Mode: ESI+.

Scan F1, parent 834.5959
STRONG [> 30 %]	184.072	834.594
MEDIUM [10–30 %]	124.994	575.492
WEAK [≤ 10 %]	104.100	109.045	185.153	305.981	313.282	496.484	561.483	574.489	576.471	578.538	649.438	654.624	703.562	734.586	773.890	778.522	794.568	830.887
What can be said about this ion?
Lipid: PC 40:6 (C48H84NO8P, [M+H]+). Elutes at 633 s.
Fragment ions: 834.594 = C48H85NO8P+ precursor; 794.568 = C45H81NO8P+ loss of C3H4; 654.624 = C45H82O2+•; 574.489 = C33H69NO4P+; 561.483 = C36H65O4+; 496.484 = C35H62N+; 185.153 = C11H21O2+; 184.072 = C5H15NO4P+

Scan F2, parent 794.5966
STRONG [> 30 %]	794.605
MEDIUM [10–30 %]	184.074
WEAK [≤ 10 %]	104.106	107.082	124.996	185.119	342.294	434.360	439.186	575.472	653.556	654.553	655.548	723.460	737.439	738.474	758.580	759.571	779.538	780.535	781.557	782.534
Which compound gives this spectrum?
ether phosphatidylcholine; PC O-38:5; C46H84NO7P; [M+H]+. Elutes at 636 s.
Fragment ions: 794.605 = C46H85NO7P+ precursor; 758.580 = C46H81NO5P+ loss of 2 H2O; 654.553 = C39H77NO4P+; 653.556 = C40H78O4P+; 434.360 = C27H48NO3+; 185.119 = C13H15N+•; 184.074 = C12H10NO+; 104.106 = C5H14NO+

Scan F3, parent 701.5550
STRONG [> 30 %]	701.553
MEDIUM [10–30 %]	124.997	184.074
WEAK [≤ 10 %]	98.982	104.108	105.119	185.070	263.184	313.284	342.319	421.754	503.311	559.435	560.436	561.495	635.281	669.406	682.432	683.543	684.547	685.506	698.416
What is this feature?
Lipid: SM 34:2;O2 (C39H77N2O6P, [M+H]+). Elutes at 638 s.
Fragment ions: 701.553 = C39H78N2O6P+ precursor; 683.543 = C39H76N2O5P+ loss of H2O; 185.070 = C11H9N2O+; 184.074 = C12H10NO+; 124.997 = C4HN2O3+

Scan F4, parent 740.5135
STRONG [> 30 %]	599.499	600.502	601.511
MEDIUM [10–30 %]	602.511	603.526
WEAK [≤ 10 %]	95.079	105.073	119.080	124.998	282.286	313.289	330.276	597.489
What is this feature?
PE 36:4, C41H74NO8P, [M+H]+; phosphatidylethanolamine by its class-specific fragments. Elutes at 650 s.
Fragment ions: 602.511 = C38H68NO4+; 601.511 = C39H69O4+; 599.499 = C39H67O4+; 330.276 = C22H36NO+

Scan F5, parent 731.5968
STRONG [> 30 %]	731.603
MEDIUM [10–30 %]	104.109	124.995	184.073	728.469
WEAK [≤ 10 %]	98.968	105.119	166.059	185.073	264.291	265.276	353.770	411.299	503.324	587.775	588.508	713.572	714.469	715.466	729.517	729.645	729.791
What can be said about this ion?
[M+H]+ of SM 36:1;O2, C41H83N2O6P (rule-based lipid annotation). Elutes at 669 s.
Fragment ions: 731.603 = C41H84N2O6P+ precursor; 588.508 = C34H71NO4P+

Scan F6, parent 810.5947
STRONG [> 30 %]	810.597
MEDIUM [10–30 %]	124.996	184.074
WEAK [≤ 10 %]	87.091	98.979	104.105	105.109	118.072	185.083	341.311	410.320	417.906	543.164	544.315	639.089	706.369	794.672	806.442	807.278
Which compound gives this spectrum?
phosphatidylcholine; PC 38:4; C46H84NO8P; [M+H]+. Elutes at 685 s.
Fragment ions: 810.597 = C46H85NO8P+ precursor; 185.083 = C12H11NO+•; 184.074 = C12H10NO+

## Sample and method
Acquired on: micrOTOF-Q II
This injection: run type: blank
Project: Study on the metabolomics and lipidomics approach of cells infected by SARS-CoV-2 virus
